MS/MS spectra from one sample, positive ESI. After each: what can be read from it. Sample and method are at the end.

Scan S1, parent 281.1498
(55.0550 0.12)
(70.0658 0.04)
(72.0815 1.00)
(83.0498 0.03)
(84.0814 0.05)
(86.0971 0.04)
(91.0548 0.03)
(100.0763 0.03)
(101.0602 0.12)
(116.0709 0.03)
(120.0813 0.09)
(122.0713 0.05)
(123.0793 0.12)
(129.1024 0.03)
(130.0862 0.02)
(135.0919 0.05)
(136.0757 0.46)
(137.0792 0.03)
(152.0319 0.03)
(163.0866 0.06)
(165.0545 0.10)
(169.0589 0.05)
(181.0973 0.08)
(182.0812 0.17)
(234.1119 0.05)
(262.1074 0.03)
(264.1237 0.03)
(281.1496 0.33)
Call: Formula C14H20N2O4, ion [M+H]+. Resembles Val-Tyr (CC(C)C(N)C(=O)NC(Cc1ccc(O)cc1)C(=O)O) but not peak for peak; possibly an isomer. Class: Organic acids and derivatives > Carboxylic acids and derivatives. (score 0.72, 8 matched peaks). tR 0.6 min.
Peak assignments: 281.1496 = C14H21N2O4+ precursor; 182.0812 = C9H12NO3+; 165.0545 = C9H9O3+; 136.0757 = C8H10NO+; 91.0548 = C7H7+; 72.0815 = C4H10N+; 55.0550 = C4H7+

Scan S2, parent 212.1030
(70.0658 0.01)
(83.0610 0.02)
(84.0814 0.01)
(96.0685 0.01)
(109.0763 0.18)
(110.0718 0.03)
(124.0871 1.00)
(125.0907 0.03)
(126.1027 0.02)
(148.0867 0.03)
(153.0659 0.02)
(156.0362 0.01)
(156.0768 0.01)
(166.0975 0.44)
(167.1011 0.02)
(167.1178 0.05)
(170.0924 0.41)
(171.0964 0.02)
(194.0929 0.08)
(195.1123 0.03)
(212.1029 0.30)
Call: Level 3: C9H13N3O3 | [M+H]+ | N-Acetyl-3-methylhistidine or isomer | CC(=O)NC(Cc1cncn1C)C(=O)O. (Carboxylic acids and derivatives). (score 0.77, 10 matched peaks). tR 0.3 min.
Peak assignments: 212.1029 = C9H14N3O3+ precursor; 194.0929 = C9H12N3O2+; 170.0924 = C7H12N3O2+; 166.0975 = C8H12N3O+; 153.0659 = C7H9N2O2+; 148.0867 = C8H10N3+; 126.1027 = C6H12N3+; 124.0871 = C6H10N3+; 109.0763 = C6H9N2+; 83.0610 = C4H7N2+

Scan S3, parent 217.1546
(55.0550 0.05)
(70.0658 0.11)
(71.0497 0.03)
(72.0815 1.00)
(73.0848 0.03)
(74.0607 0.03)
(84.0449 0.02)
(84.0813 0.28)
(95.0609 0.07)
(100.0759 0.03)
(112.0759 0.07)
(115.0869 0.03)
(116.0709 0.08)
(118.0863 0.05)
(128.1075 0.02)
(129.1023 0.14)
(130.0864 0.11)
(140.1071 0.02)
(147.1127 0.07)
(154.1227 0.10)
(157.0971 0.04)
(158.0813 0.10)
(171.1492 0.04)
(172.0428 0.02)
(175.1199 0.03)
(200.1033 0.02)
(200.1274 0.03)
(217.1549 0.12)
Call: Ion C10H21N2O3+, likely [M+H]+ of C10H20N2O3; structure open. Class: Carboxylic acids and derivatives. tR 0.4 min.
Peak assignments: 217.1549 = C10H21N2O3+ precursor; 158.0813 = C7H12NO3+; 154.1227 = C9H16NO+; 147.1127 = C6H15N2O2+; 130.0864 = C6H12NO2+; 129.1023 = C6H13N2O+; 118.0863 = C5H12NO2+; 116.0709 = C5H10NO2+; 112.0759 = C6H10NO+; 95.0609 = C5H7N2+; 84.0813 = C5H10N+; 72.0815 = C4H10N+; 70.0658 = C4H8N+; 55.0550 = C4H7+

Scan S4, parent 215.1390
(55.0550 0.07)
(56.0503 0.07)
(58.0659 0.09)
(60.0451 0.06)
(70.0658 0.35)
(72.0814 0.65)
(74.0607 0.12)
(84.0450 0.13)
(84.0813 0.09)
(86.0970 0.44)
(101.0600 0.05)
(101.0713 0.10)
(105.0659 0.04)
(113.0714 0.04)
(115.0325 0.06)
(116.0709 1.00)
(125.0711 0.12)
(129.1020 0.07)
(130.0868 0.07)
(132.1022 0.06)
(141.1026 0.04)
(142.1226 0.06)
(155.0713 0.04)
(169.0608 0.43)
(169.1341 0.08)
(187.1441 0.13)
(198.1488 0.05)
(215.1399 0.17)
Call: Ion formula C10H19N2O3+; adduct and structure open. Class: Carboxylic acids and derivatives. tR 0.6 min.
Peak assignments: 215.1399 = C10H19N2O3+ precursor; 187.1441 = C9H19N2O2+; 169.1341 = C9H17N2O+; 155.0713 = C8H11O3+; 142.1226 = C8H16NO+; 141.1026 = C7H13N2O+; 132.1022 = C6H14NO2+; 130.0868 = C6H12NO2+; 129.1020 = C6H13N2O+; 125.0711 = C6H9N2O+; 116.0709 = C5H10NO2+; 105.0659 = C3H9N2O2+; 101.0713 = C4H9N2O+; 101.0600 = C5H9O2+; 86.0970 = C5H12N+; 84.0813 = C5H10N+; 84.0450 = C4H6NO+; 74.0607 = C3H8NO+; 72.0814 = C4H10N+; 70.0658 = C4H8N+; 60.0451 = C2H6NO+; 58.0659 = C3H8N+; 56.0503 = C3H6N+; 55.0550 = C4H7+

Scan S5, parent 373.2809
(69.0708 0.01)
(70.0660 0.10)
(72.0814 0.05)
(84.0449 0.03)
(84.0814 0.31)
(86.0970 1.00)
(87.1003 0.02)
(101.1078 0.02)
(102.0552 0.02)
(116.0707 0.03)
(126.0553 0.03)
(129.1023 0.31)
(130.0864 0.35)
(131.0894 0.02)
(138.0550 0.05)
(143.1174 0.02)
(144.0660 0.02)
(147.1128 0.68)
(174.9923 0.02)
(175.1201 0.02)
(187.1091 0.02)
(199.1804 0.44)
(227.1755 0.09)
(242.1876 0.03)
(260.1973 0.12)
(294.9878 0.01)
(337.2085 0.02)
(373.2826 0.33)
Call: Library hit: isoleucylisoleucyllysine; C18H36N4O4; [M+H]+; CCC(C)C(N)C(=O)NC(C(=O)NC(CCCCN)C(=O)O)C(C)CC. No standard was run, so an isomer is possible. Class: Organic Polymers > Polypeptides. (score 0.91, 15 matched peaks). tR 0.5 min.
Peak assignments: 373.2826 = C18H37N4O4+ precursor; 260.1973 = C12H26N3O3+; 227.1755 = C12H23N2O2+; 199.1804 = C11H23N2O+; 147.1128 = C6H15N2O2+; 130.0864 = C6H12NO2+; 129.1023 = C6H13N2O+; 116.0707 = C5H10NO2+; 102.0552 = C4H8NO2+; 101.1078 = C5H13N2+; 86.0970 = C5H12N+; 84.0814 = C5H10N+; 84.0449 = C4H6NO+; 72.0814 = C4H10N+; 70.0660 = C4H8N+

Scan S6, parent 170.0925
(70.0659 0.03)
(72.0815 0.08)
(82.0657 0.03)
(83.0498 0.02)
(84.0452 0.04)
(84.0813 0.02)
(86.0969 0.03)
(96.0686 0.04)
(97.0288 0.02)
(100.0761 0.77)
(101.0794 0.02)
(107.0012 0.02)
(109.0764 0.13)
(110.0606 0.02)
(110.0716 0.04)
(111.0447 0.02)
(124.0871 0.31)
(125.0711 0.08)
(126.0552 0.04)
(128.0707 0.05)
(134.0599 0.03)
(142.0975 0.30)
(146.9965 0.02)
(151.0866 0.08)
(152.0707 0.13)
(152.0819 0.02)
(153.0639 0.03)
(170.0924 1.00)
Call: Ion formula C7H12N3O2+; adduct and structure open. Possibly formed in the source. Co-elutes with S2, which gives this ion as a fragment: possibly formed in the source. tR 0.4 min.
Peak assignments: 170.0924 = C7H12N3O2+ precursor; 142.0975 = C6H12N3O+; 128.0707 = C6H10NO2+; 126.0552 = C6H8NO2+; 125.0711 = C6H9N2O+; 124.0871 = C6H10N3+; 110.0716 = C5H8N3+; 109.0764 = C6H9N2+; 100.0761 = C5H10NO+; 86.0969 = C5H12N+; 84.0452 = C4H6NO+; 82.0657 = C5H8N+; 72.0815 = C4H10N+; 70.0659 = C4H8N+

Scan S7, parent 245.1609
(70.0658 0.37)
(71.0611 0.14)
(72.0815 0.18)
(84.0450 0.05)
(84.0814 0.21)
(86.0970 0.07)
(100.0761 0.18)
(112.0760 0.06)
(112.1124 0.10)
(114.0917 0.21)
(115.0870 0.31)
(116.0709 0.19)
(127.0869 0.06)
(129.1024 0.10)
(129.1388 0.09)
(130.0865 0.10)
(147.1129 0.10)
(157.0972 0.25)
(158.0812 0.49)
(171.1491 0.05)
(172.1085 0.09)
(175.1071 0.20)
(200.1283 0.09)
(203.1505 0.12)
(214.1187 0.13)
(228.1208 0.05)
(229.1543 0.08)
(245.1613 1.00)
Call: Ion C10H21N4O3+, likely [M+H]+ of C10H20N4O3; structure open. Class: Carboxylic acids and derivatives. tR 0.4 min.
Possible structures for C10H20N4O3 [M+H]+ (probability): CN=C(NC)NCCCC(NC(C)=O)C(=O)O (in silico), p=0.21; none of these, p=0.79
Peak assignments: 245.1613 = C10H21N4O3+ precursor; 214.1187 = C9H16N3O3+; 203.1505 = C8H19N4O2+; 175.1071 = C7H15N2O3+; 172.1085 = C7H14N3O2+; 171.1491 = C9H19N2O+; 158.0812 = C7H12NO3+; 157.0972 = C7H13N2O2+; 147.1129 = C6H15N2O2+; 130.0865 = C6H12NO2+; 129.1388 = C7H17N2+; 129.1024 = C6H13N2O+; 127.0869 = C6H11N2O+; 116.0709 = C5H10NO2+; 115.0870 = C5H11N2O+; 114.0917 = C6H12NO+; 112.1124 = C7H14N+; 112.0760 = C6H10NO+; 100.0761 = C5H10NO+; 86.0970 = C5H12N+; 84.0814 = C5H10N+; 84.0450 = C4H6NO+; 72.0815 = C4H10N+; 71.0611 = C3H7N2+; 70.0658 = C4H8N+

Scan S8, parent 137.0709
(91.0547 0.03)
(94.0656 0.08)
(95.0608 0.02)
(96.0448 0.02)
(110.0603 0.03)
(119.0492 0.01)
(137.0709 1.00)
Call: Ion formula C7H9N2O+; adduct and structure open. tR 0.3 min.
Peak assignments: 137.0709 = C7H9N2O+ precursor; 110.0603 = C6H8NO+; 96.0448 = C5H6NO+; 95.0608 = C5H7N2+; 94.0656 = C6H8N+

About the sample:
Organism or sample type: Rattus norvegicus
Acquired on: Q Exactive
Study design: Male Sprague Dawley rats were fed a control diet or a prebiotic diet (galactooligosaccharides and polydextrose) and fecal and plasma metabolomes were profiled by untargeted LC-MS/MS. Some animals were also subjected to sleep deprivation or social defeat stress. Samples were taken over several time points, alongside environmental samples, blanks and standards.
Material: feces
Treatment: prebiotic diet (GOS and polydextrose)
Strain: Sprague Dawley
Method: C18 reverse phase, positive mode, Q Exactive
Time: time point 2
Extract: methanol-water methanol-water (1:1)
Latitude and longitude as deposited: 42.06 N, 87.67 W
Project: ONR Primary - Stool and Plasma
Tags: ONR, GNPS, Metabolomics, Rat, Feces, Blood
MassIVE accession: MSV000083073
